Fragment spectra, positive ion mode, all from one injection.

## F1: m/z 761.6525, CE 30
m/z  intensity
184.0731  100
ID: Ion C43H90N2O6P+, likely [M+H]+ of C43H89N2O6P; structure open. Observed at 15.7 min.
Annotated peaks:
  184.0731 C5H15NO4P+

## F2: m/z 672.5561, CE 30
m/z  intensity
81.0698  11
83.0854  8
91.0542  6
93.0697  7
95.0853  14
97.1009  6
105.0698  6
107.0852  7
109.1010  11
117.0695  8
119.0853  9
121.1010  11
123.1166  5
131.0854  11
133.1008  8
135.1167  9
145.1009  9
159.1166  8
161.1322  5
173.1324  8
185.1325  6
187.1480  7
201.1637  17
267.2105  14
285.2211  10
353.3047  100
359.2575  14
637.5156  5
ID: Level 3: DG 19:1_20:5 | C42H70O5 | [M+NH4]+. Observed at 15.7 min.
Annotated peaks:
  81.0698 C6H9+
  83.0854 C6H11+
  91.0542 C7H7+
  93.0697 C7H9+
  95.0853 C7H11+
  97.1009 C7H13+
  105.0698 C8H9+
  107.0852 C8H11+
  109.1010 C8H13+
  117.0695 C9H9+
  119.0853 C9H11+
  121.1010 C9H13+
  123.1166 C9H15+
  131.0854 C10H11+
  133.1008 C10H13+
  135.1167 C10H15+
  145.1009 C11H13+
  159.1166 C12H15+
  161.1322 C12H17+
  173.1324 C13H17+
  185.1325 C14H17+
  187.1480 C14H19+
  201.1637 C15H21+
  267.2105 C20H27+
  285.2211 C20H29O+
  353.3047 C22H41O3+
  359.2575 C23H35O3+

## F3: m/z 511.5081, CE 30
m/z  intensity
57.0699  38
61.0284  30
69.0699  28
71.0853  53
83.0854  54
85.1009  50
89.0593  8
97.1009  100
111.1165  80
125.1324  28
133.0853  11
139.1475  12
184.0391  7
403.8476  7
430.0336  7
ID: Ion C33H67O3+, likely [M+H]+ of C33H66O3; structure open. Observed at 16.0 min.
Annotated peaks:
  57.0699 C4H9+
  61.0284 C2H5O2+
  69.0699 C5H9+
  71.0853 C5H11+
  83.0854 C6H11+
  85.1009 C6H13+
  97.1009 C7H13+
  111.1165 C8H15+
  125.1324 C9H17+
  139.1475 C10H19+

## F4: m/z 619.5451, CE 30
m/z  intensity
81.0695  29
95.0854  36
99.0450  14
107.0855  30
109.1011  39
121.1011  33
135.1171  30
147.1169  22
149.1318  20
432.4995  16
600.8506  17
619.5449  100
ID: Tentative composition C43H71O2+. Another ion of the same compound would help confirm this. Observed at 15.8 min.
Annotated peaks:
  81.0695 C6H9+
  95.0854 C7H11+
  107.0855 C8H11+
  109.1011 C8H13+
  121.1011 C9H13+
  135.1171 C10H15+
  147.1169 C11H15+
  149.1318 C11H17+
  619.5449 C43H71O2+ precursor

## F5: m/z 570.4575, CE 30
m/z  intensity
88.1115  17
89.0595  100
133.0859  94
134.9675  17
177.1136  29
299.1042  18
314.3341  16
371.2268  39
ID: Composition C29H64NO9+; not identified further. Likely class: Organooxygen compounds. Observed at 15.7 min.
Annotated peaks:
  89.0595 C4H9O2+
  133.0859 C6H13O3+
  177.1136 C11H15NO+•
  371.2268 C16H35O9+

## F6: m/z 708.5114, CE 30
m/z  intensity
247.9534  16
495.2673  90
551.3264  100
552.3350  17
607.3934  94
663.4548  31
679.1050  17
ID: No annotation. Observed at 15.8 min.

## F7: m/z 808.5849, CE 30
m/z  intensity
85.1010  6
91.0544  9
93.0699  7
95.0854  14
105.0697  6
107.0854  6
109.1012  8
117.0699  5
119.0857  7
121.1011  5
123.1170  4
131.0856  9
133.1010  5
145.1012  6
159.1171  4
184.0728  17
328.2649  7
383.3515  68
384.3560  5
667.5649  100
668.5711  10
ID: Composition C46H83NO8P+; not identified further. Likely class: Glycerophospholipids. Observed at 15.8 min.
Annotated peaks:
  85.1010 C6H13+
  91.0544 C7H7+
  93.0699 C7H9+
  95.0854 C7H11+
  105.0697 C8H9+
  107.0854 C8H11+
  109.1012 C8H13+
  117.0699 C9H9+
  119.0857 C9H11+
  121.1011 C9H13+
  123.1170 C9H15+
  131.0856 C10H11+
  133.1010 C10H13+
  145.1012 C11H13+
  159.1171 C12H15+
  184.0728 C5H15NO4P+
  383.3515 C24H47O3+
  667.5649 C44H75O4+

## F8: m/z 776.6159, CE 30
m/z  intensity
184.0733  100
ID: Lipid PC 35:0 (C43H86NO8P, [M+H]+); chains and positions are not fixed. Observed at 15.8 min.
Annotated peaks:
  184.0733 C5H15NO4P+

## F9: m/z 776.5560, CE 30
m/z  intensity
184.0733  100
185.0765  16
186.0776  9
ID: Composition C43H80NNaO7P+; not identified further. Another ion of the same compound would help confirm this. Observed at 15.9 min.

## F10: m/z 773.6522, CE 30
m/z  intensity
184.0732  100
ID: Lipid SM 39:1;O2 (C44H89N2O6P, [M+H]+); chains and positions are not fixed. Observed at 15.9 min.
Annotated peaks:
  184.0732 C5H15NO4P+

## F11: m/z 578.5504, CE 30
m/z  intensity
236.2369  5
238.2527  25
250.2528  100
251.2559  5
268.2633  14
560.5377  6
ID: Ion C37H72NO3+, likely [M+H]+ of C37H71NO3; structure open. Likely class: Sphingolipids. Observed at 15.8 min.
Annotated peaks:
  236.2369 C16H30N+
  238.2527 C16H32N+
  250.2528 C17H32N+
  268.2633 C17H34NO+
  560.5377 C37H70NO2+ loss of H2O

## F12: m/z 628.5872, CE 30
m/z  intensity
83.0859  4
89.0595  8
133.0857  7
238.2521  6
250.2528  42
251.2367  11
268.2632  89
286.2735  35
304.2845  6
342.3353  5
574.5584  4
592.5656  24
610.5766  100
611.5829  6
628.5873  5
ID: Ion C38H78NO5+, likely [M+H]+ of C38H77NO5; structure open. Likely class: Sphingolipids. Observed at 15.9 min.
Annotated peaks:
  83.0859 C6H11+
  238.2521 C16H32N+
  250.2528 C17H32N+
  251.2367 C17H31O+
  268.2632 C17H34NO+
  286.2735 C17H36NO2+
  304.2845 C17H38NO3+
  342.3353 C21H44NO2+
  592.5656 C38H74NO3+ loss of 2 H2O
  610.5766 C38H76NO4+ loss of H2O
  628.5873 C38H78NO5+ precursor

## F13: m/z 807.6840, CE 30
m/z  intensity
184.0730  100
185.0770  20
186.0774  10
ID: No confident match or formula. Observed at 16.0 min.

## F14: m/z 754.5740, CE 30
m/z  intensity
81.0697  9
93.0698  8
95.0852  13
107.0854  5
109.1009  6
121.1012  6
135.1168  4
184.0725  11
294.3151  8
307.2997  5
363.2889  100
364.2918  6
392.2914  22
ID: Composition C43H81NO7P+; not identified further. Likely class: Glycerophospholipids. Observed at 16.0 min.
Annotated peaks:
  81.0697 C6H9+
  93.0698 C7H9+
  95.0852 C7H11+
  107.0854 C8H11+
  109.1009 C8H13+
  121.1012 C9H13+
  135.1168 C10H15+
  184.0725 C5H15NO4P+
  294.3151 C20H40N+
  307.2997 C21H39O+
  363.2889 C23H39O3+
  392.2914 C20H43NO4P+

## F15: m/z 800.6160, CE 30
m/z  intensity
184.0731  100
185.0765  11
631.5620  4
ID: Ion C45H87NO8P+, likely [M+H]+ of C45H86NO8P; structure open. Likely class: Glycerophospholipids. Observed at 15.7 min.
Annotated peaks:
  184.0731 C5H15NO4P+

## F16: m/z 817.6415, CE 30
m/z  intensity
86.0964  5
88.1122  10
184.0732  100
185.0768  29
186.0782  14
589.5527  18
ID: Composition C45H90N2O8P+; not identified further. Another ion of the same compound would help confirm this. Observed at 15.8 min.
Annotated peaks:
  86.0964 C5H12N+
  88.1122 C5H14N+
  184.0732 C5H15NO4P+
  589.5527 C39H73O3+

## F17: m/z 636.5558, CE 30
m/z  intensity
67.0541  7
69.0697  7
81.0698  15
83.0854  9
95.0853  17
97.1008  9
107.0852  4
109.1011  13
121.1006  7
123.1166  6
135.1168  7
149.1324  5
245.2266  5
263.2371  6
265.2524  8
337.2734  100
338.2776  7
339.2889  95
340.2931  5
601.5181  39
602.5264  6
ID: Lipid: DG 18:1_18:2 (C39H70O5, [M+NH4]+). Double-bond positions are not determined. Observed at 15.9 min.
Annotated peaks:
  67.0541 C5H7+
  69.0697 C5H9+
  81.0698 C6H9+
  83.0854 C6H11+
  95.0853 C7H11+
  97.1008 C7H13+
  107.0852 C8H11+
  109.1011 C8H13+
  121.1006 C9H13+
  123.1166 C9H15+
  135.1168 C10H15+
  149.1324 C11H17+
  245.2266 C18H29+
  263.2371 C18H31O+
  265.2524 C18H33O+
  337.2734 C21H37O3+
  339.2889 C21H39O3+
  601.5181 C39H69O4+ loss of H2O + NH3

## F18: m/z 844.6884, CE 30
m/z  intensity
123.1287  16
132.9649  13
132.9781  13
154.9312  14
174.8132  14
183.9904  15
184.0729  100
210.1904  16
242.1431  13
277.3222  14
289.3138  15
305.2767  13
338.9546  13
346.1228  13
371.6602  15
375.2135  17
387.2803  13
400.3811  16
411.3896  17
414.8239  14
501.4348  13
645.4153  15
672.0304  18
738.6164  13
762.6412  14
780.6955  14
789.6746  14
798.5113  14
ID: Not annotated. Observed at 16.0 min.

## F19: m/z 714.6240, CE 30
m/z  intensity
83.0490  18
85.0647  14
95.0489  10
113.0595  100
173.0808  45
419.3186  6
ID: Ion C42H84NO7+, likely [M+NH4]+ of C42H80O7; structure open. Observed at 16.0 min.
Annotated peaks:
  83.0490 C5H7O+
  85.0647 C5H9O+
  95.0489 C6H7O+
  113.0595 C6H9O2+
  173.0808 C8H13O4+

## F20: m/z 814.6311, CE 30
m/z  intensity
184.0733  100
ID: Ion C46H89NO8P+, likely [M+H]+ of C46H88NO8P; structure open. Likely class: Glycerophospholipids. Observed at 15.9 min.
Annotated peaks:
  184.0733 C5H15NO4P+

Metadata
Sample origin: Caenorhabditis elegans
Mass spectrometer: Thermo Orbitrap ID-X Tribrid
Method: positive mode lipidomics, C18
Time: day 1 adult
Genotype: wild type
Material: whole worms (day 1 adults)
Medium: NGM plates with OP50, 51 mM NaCl
This injection: sample source: C.Elegans tissue
Dataset: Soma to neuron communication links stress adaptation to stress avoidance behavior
